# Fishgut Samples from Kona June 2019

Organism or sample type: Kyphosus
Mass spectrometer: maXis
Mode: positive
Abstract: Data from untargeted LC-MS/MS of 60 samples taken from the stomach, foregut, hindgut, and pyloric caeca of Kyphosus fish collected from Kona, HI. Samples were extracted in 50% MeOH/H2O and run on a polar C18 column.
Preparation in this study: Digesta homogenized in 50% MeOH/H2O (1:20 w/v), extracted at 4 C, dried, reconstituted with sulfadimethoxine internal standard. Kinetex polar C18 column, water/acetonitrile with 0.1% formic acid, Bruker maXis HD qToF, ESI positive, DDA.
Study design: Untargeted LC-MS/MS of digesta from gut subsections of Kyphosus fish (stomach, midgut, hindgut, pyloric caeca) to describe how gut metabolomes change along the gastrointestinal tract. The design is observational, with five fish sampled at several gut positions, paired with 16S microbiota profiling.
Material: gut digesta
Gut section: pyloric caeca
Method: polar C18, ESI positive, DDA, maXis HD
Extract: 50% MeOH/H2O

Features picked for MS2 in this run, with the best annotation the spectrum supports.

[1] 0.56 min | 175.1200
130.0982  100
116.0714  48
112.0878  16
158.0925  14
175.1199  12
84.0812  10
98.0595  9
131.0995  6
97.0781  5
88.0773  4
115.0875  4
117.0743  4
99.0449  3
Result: Arginine, NC(N)=NCCCC(N)C(=O)O; C6H14N4O2, [M+H]+. No standard was run. (p = 0.90).
Structure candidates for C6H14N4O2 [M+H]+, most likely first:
90% Arginine, NC(N)=NCCCC(N)C(=O)O
10% none of these
Peak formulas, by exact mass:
84.0812 = C5H10N+
88.0773 = C4H10NO+
112.0878 = C5H10N3+
116.0714 = C5H10NO2+ (*CCCC(N)C(=O)O)
130.0982 = C5H12N3O+
158.0925 = C6H12N3O2+
175.1199 = C6H15N4O2+ (precursor)

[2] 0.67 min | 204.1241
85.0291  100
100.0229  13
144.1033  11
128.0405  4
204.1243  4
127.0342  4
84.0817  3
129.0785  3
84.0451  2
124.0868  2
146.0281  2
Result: Composition C9H18NO4+; not identified further. (p = 1.00).
Peak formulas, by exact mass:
85.0291 = C4H5O2+
144.1033 = C7H14NO2+
204.1243 = C9H18NO4+ (precursor)

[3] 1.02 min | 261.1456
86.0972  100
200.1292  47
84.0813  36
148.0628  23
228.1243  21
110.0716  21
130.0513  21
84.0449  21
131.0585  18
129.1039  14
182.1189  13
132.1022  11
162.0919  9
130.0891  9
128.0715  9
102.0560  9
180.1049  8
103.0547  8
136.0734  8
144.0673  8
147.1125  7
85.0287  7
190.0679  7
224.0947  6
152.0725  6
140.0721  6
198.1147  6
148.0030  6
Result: Likely formula C11H20N2O5 ([M+H]+, ion C11H21N2O5+). Likely class: Carboxylic acids and derivatives. (p = 0.98).
Peak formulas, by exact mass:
84.0449 = C4H6NO+
84.0813 = C5H10N+
85.0287 = C4H5O2+
86.0972 = C5H12N+
102.0560 = C4H8NO2+
103.0547 = C8H7+
128.0715 = C6H10NO2+
130.0513 = C5H8NO3+
132.1022 = C6H14NO2+
140.0721 = C7H10NO2+
144.0673 = C6H10NO3+
152.0725 = C8H10NO2+
162.0919 = C10H12NO+
182.1189 = C10H16NO2+
198.1147 = C10H16NO3+
200.1292 = C10H18NO3+

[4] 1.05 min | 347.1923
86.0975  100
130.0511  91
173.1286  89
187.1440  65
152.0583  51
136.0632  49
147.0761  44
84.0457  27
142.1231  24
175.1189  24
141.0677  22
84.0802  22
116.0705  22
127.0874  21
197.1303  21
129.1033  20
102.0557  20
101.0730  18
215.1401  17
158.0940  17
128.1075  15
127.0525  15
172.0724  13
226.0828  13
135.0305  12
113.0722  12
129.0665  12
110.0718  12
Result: Likely formula C14H26N4O6 ([M+H]+, ion C14H27N4O6+). (p = 0.97).
Peak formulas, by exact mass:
84.0457 = C4H6NO+
86.0975 = C5H12N+
102.0557 = C4H8NO2+
110.0718 = C5H8N3+
113.0722 = C5H9N2O+
116.0705 = C5H10NO2+
127.0874 = C6H11N2O+
128.1075 = C7H14NO+
129.0665 = C5H9N2O2+
130.0511 = C5H8NO3+
136.0632 = C7H8N2O+•
141.0677 = C6H9N2O2+
142.1231 = C8H16NO+
152.0583 = C7H8N2O2+•
158.0940 = C6H12N3O2+
172.0724 = C6H10N3O3+
173.1286 = C8H17N2O2+
197.1303 = C10H17N2O2+
215.1401 = C10H19N2O3+

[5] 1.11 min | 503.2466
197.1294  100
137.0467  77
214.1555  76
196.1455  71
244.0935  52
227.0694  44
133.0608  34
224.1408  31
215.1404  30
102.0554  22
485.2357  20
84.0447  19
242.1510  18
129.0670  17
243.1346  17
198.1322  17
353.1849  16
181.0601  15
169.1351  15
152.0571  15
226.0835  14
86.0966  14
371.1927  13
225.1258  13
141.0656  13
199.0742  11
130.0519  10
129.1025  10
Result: Likely formula C20H34N6O9 ([M+H]+, ion C20H35N6O9+). (p = 0.96).
Structure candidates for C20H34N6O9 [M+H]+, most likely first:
12% CC(C)CC(NC(=O)C(N)CCC(N)=O)C(=O)NC(CCC(=O)O)C(=O)NC(CC(N)=O)C(=O)O (in silico)
4% CCC(C)C(NC(=O)C(N)CCC(N)=O)C(=O)NC(CCC(=O)O)C(=O)NC(CC(N)=O)C(=O)O (in silico)
84% none of these
Peak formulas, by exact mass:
84.0447 = C4H6NO+
86.0966 = C5H12N+
102.0554 = C4H8NO2+
129.0670 = C5H9N2O2+
133.0608 = C4H9N2O3+
137.0467 = C5H5N4O+
169.1351 = C9H17N2O+
196.1455 = C10H18N3O+
197.1294 = C10H17N2O2+
199.0742 = C9H7N6+
214.1555 = C10H20N3O2+
215.1404 = C10H19N2O3+
224.1408 = C11H18N3O2+
225.1258 = C11H17N2O3+
226.0835 = C9H12N3O4+
227.0694 = C10H7N6O+
242.1510 = C11H20N3O3+
243.1346 = C11H19N2O4+
244.0935 = C9H14N3O5+
485.2357 = C20H33N6O8+

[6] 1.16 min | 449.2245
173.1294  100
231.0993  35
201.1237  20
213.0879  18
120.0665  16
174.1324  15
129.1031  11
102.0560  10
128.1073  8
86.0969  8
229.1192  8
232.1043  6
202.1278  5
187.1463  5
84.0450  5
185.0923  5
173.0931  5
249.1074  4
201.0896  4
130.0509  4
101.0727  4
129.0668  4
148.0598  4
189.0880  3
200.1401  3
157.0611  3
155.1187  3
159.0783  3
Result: Likely formula C18H32N4O9 ([M+H]+, ion C18H33N4O9+). (p = 0.98).
Peak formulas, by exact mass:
84.0450 = C4H6NO+
86.0969 = C5H12N+
102.0560 = C4H8NO2+
128.1073 = C7H14NO+
129.0668 = C5H9N2O2+
130.0509 = C5H8NO3+
173.0931 = C7H13N2O3+
173.1294 = C8H17N2O2+
185.0923 = C8H13N2O3+
187.1463 = C9H19N2O2+
201.0896 = C8H13N2O4+
201.1237 = C9H17N2O3+
213.0879 = C9H13N2O4+
229.1192 = C10H17N2O4+
231.0993 = C9H15N2O5+

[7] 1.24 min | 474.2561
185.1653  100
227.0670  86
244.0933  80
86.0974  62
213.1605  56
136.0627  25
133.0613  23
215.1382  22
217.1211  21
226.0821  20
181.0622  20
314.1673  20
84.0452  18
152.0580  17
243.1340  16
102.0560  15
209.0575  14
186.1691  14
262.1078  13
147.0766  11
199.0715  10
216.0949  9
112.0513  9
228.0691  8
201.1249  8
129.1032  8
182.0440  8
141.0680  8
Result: Likely formula C20H35N5O8 ([M+H]+, ion C20H36N5O8+). (p = 0.98).
Peak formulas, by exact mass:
84.0452 = C4H6NO+
86.0974 = C5H12N+
102.0560 = C4H8NO2+
112.0513 = C4H6N3O+
133.0613 = C4H9N2O3+
136.0627 = C5H6N5+
147.0766 = C5H11N2O3+
152.0580 = C5H6N5O+
181.0622 = C8H9N2O3+
185.1653 = C10H21N2O+
201.1249 = C9H17N2O3+
209.0575 = C9H9N2O4+
213.1605 = C11H21N2O2+
217.1211 = C9H17N2O4+
227.0670 = C9H11N2O5+
244.0933 = C9H14N3O5+
314.1673 = C9H24N5O7+

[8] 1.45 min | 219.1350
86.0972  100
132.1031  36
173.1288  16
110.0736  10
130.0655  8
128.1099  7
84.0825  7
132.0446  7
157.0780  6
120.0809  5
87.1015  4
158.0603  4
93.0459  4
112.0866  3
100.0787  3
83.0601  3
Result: Likely formula C9H18N2O4 ([M+H]+, ion C9H19N2O4+). Likely class: Carboxylic acids and derivatives. (p = 0.99).
Structure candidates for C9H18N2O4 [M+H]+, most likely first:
30% Serylleucine, CC(C)CC(NC(=O)C(N)CO)C(=O)O
6% Ser-Ile, CCC(C)C(NC(=O)C(N)CO)C(=O)O
64% none of these
Peak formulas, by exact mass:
86.0972 = C5H12N+
130.0655 = C9H8N+
132.1031 = C6H14NO2+
173.1288 = C8H17N2O2+

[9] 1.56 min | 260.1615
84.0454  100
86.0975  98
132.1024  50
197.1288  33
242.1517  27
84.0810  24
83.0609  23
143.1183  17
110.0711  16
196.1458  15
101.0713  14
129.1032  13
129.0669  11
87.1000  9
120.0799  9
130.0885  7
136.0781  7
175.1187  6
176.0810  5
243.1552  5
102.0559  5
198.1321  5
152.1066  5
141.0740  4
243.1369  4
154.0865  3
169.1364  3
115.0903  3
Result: Likely formula C11H21N3O4 ([M+H]+, ion C11H22N3O4+). (p = 0.96).
Structure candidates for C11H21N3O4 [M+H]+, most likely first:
13% Gln-Ile, CCC(C)C(NC(=O)C(N)CCC(N)=O)C(=O)O
4% Gln-Leu, CC(C)CC(NC(=O)C(N)CCC(N)=O)C(=O)O
83% none of these
Peak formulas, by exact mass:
83.0609 = C4H7N2+
84.0454 = C4H6NO+
84.0810 = C5H10N+
86.0975 = C5H12N+
101.0713 = C4H9N2O+
102.0559 = C4H8NO2+
110.0711 = C5H8N3+
129.0669 = C5H9N2O2+
132.1024 = C6H14NO2+
143.1183 = C7H15N2O+
196.1458 = C10H18N3O+
197.1288 = C10H17N2O2+
242.1517 = C11H20N3O3+

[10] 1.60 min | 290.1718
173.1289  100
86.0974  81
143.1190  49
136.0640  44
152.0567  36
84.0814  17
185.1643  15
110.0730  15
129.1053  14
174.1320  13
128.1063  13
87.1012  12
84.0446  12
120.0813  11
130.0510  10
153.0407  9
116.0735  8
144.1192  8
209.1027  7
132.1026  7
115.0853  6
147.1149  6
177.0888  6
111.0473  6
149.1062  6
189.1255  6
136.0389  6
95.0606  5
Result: Composition C12H24N3O5+; not identified further. (p = 0.91).
Peak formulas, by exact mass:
84.0446 = C4H6NO+
84.0814 = C5H10N+
86.0974 = C5H12N+
95.0606 = C5H7N2+
130.0510 = C5H8NO3+
132.1026 = C6H14NO2+
136.0640 = C7H8N2O+•
143.1190 = C7H15N2O+
152.0567 = C4H10NO5+
173.1289 = C8H17N2O2+
177.0888 = C6H13N2O4+
189.1255 = C8H17N2O3+

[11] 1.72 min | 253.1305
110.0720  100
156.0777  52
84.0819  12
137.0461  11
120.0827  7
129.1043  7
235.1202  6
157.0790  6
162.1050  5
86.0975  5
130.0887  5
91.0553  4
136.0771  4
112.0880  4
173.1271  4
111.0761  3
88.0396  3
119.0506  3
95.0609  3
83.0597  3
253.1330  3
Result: Composition C11H17N4O3+; not identified further. (p = 1.00).
Peak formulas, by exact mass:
84.0819 = C5H10N+
86.0975 = C5H12N+
91.0553 = C7H7+
110.0720 = C5H8N3+
136.0771 = C8H10NO+
137.0461 = C5H5N4O+
156.0777 = C6H10N3O2+
235.1202 = C11H15N4O2+
253.1330 = C11H17N4O3+ (precursor)

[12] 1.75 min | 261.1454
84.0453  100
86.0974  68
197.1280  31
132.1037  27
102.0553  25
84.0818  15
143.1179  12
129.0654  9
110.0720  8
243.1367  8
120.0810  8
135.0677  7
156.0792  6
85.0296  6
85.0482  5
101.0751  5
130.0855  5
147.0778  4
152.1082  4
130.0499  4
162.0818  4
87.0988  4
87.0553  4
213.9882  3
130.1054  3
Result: Likely formula C11H20N2O5 ([M+H]+, ion C11H21N2O5+). Likely class: Carboxylic acids and derivatives. (p = 0.98).
Structure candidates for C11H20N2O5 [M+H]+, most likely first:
50% Glu-Leu, CC(C)CC(NC(=O)C(N)CCC(=O)O)C(=O)O
4% glutamylisoleucine, CCC(C)C(NC(=O)C(N)CCC(=O)O)C(=O)O
46% none of these
Peak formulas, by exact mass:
84.0453 = C4H6NO+
84.0818 = C5H10N+
85.0296 = C4H5O2+
86.0974 = C5H12N+
102.0553 = C4H8NO2+
132.1037 = C6H14NO2+
143.1179 = C7H15N2O+
147.0778 = C5H11N2O3+
152.1082 = C9H14NO+
243.1367 = C11H19N2O4+

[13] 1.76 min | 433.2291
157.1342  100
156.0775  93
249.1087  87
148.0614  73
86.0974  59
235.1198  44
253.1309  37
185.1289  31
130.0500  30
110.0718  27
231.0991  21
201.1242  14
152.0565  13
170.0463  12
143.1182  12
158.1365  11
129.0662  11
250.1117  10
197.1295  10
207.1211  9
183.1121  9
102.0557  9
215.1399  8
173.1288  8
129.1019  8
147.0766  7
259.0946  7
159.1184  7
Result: Likely formula C18H32N4O8 ([M+H]+, ion C18H33N4O8+). (p = 0.98).
Peak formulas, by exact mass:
86.0974 = C5H12N+
102.0557 = C4H8NO2+
110.0718 = C5H8N3+
129.0662 = C5H9N2O2+
130.0500 = C5H8NO3+
143.1182 = C7H15N2O+
147.0766 = C5H11N2O3+
148.0614 = C5H10NO4+
152.0565 = C4H10NO5+
156.0775 = C6H10N3O2+
157.1342 = C8H17N2O+
159.1184 = C12H15+
170.0463 = C7H8NO4+
173.1288 = C8H17N2O2+
185.1289 = C9H17N2O2+
197.1295 = C10H17N2O2+
201.1242 = C9H17N2O3+
215.1399 = C10H19N2O3+
231.0991 = C9H15N2O5+
249.1087 = C9H17N2O6+
259.0946 = C10H15N2O6+

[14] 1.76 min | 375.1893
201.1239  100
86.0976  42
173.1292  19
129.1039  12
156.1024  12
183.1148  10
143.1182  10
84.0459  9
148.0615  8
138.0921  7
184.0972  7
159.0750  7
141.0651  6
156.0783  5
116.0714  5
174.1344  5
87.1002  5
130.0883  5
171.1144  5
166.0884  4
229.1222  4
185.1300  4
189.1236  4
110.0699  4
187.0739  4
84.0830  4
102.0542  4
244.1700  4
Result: Likely formula C15H26N4O7 ([M+H]+, ion C15H27N4O7+). (p = 0.91).
Peak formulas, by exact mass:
84.0459 = C4H6NO+
86.0976 = C5H12N+
116.0714 = C5H10NO2+
138.0921 = C8H12NO+
143.1182 = C7H15N2O+
148.0615 = C5H10NO4+
156.0783 = C6H10N3O2+
156.1024 = C8H14NO2+
166.0884 = C9H12NO2+
171.1144 = C8H15N2O2+
173.1292 = C8H17N2O2+
183.1148 = C9H15N2O2+
184.0972 = C9H14NO3+
185.1300 = C9H17N2O2+
189.1236 = C8H17N2O3+
201.1239 = C9H17N2O3+

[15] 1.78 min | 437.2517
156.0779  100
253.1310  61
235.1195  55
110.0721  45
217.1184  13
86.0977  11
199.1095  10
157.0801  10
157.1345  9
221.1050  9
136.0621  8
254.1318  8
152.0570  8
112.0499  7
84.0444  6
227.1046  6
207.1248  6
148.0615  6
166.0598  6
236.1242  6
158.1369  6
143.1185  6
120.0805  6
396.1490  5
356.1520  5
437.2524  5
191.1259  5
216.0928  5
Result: Likely formula C20H32N6O5 ([M+H]+, ion C20H33N6O5+). (p = 0.92).
Structure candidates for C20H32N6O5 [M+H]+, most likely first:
11% CCC(C)C(NC(=O)C(C)N)C(=O)N1CCCC1C(=O)NC(Cc1cnc[nH]1)C(=O)O (in silico)
7% CC(C)CC(NC(=O)C(C)N)C(=O)N1CCCC1C(=O)NC(Cc1cnc[nH]1)C(=O)O (in silico)
82% none of these
Peak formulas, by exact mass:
84.0444 = C4H6NO+
86.0977 = C5H12N+
110.0721 = C5H8N3+
143.1185 = C7H15N2O+
148.0615 = C5H10NO4+
156.0779 = C6H10N3O2+
157.1345 = C8H17N2O+
199.1095 = C9H15N2O3+
221.1050 = C10H13N4O2+
235.1195 = C11H15N4O2+
253.1310 = C11H17N4O3+
437.2524 = C20H33N6O5+ (precursor)

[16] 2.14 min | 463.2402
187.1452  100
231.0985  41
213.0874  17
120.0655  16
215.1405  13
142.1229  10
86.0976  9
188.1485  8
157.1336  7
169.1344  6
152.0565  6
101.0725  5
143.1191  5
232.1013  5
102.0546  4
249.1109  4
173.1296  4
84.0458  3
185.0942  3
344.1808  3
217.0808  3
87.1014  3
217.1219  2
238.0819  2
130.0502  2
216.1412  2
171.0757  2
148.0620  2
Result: Likely formula C19H34N4O9 ([M+H]+, ion C19H35N4O9+). (p = 0.98).
Structure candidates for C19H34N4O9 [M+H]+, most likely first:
7% CCC(C)C(NC(=O)C(N)C(C)O)C(=O)NC(CCC(=O)O)C(=O)NC(C(=O)O)C(C)O (in silico)
6% CC(C)CC(NC(=O)C(N)C(C)O)C(=O)NC(CCC(=O)O)C(=O)NC(C(=O)O)C(C)O (in silico)
87% none of these
Peak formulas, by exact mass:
86.0976 = C5H12N+
101.0725 = C4H9N2O+
142.1229 = C8H16NO+
143.1191 = C7H15N2O+
152.0565 = C4H10NO5+
157.1336 = C8H17N2O+
169.1344 = C9H17N2O+
187.1452 = C9H19N2O2+
213.0874 = C9H13N2O4+
215.1405 = C10H19N2O3+
231.0985 = C9H15N2O5+
249.1109 = C9H17N2O6+

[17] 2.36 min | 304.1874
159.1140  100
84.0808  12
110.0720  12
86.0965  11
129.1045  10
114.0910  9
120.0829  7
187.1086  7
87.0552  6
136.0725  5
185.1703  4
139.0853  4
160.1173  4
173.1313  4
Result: Likely formula C13H25N3O5 ([M+H]+, ion C13H26N3O5+). (p = 0.96).
Structure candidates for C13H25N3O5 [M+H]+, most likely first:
38% Ser-Val-Val, CC(C)C(NC(=O)C(NC(=O)C(N)CO)C(C)C)C(=O)O
62% none of these
Peak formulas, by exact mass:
84.0808 = C5H10N+
86.0965 = C5H12N+
87.0552 = C3H7N2O+
110.0720 = C5H8N3+
136.0725 = C3H10N3O3+
159.1140 = C7H15N2O2+
187.1086 = C8H15N2O3+

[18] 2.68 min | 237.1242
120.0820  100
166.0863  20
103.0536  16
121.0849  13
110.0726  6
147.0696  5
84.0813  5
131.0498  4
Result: Likely formula C12H16N2O3 ([M+H]+, ion C12H17N2O3+). (p = 0.97).
Structure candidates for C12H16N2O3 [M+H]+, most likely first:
14% 2-(ethylcarbamoylamino)-3-phenylpropanoic acid, CCNC(=O)NC(Cc1ccccc1)C(=O)O
11% Ala-phe, CC(N)C(=O)NC(Cc1ccccc1)C(=O)O
5% beta-Ala-Phe, NCCC(=O)NC(Cc1ccccc1)C(=O)O
70% none of these
Peak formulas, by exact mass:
84.0813 = C5H10N+
131.0498 = C9H7O+
166.0863 = C9H12NO2+

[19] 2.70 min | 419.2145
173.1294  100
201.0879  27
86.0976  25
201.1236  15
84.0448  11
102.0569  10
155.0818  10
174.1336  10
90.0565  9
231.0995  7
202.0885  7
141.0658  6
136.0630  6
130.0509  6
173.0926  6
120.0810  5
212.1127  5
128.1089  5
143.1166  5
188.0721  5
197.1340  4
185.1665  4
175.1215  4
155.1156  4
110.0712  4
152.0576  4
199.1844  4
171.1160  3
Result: Likely formula C17H30N4O8 ([M+H]+, ion C17H31N4O8+). (p = 0.96).
Peak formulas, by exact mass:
84.0448 = C4H6NO+
86.0976 = C5H12N+
90.0565 = C3H8NO2+
128.1089 = C7H14NO+
130.0509 = C5H8NO3+
141.0658 = C6H9N2O2+
155.0818 = C7H11N2O2+
173.0926 = C7H13N2O3+
173.1294 = C8H17N2O2+
185.1665 = C10H21N2O+
188.0721 = C11H10NO2+
197.1340 = C15H17+
201.0879 = C8H13N2O4+
201.1236 = C9H17N2O3+
231.0995 = C9H15N2O5+

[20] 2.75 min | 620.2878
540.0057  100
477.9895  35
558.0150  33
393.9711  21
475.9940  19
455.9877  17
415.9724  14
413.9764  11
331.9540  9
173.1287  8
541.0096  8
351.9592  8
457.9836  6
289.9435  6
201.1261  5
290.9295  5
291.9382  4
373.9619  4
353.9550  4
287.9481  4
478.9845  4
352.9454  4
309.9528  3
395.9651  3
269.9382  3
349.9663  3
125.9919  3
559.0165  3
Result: Unknown.

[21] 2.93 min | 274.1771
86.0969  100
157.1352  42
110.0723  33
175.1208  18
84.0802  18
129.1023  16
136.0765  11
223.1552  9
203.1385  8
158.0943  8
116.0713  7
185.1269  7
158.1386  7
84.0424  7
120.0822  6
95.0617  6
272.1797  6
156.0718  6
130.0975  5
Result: Likely formula C12H23N3O4 ([M+H]+, ion C12H24N3O4+). (p = 0.95).
Structure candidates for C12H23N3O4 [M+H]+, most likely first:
15% Ile-Ala-Ala, CCC(C)C(N)C(=O)NC(C)C(=O)NC(C)C(=O)O
11% Leu-Ala-Ala, CC(C)CC(N)C(=O)NC(C)C(=O)NC(C)C(=O)O
74% none of these
Peak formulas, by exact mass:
86.0969 = C5H12N+
95.0617 = C5H7N2+
110.0723 = C5H8N3+
116.0713 = C5H10NO2+
130.0975 = C5H12N3O+
136.0765 = C8H10NO+
157.1352 = C8H17N2O+
158.0943 = C6H12N3O2+

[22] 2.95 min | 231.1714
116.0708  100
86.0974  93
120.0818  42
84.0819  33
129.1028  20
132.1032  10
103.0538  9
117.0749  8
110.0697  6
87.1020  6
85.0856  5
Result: Likely formula C11H22N2O3 ([M+H]+, ion C11H23N2O3+). (p = 0.95).
Peak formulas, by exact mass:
84.0819 = C5H10N+
86.0974 = C5H12N+
116.0708 = C5H10NO2+
132.1032 = C6H14NO2+
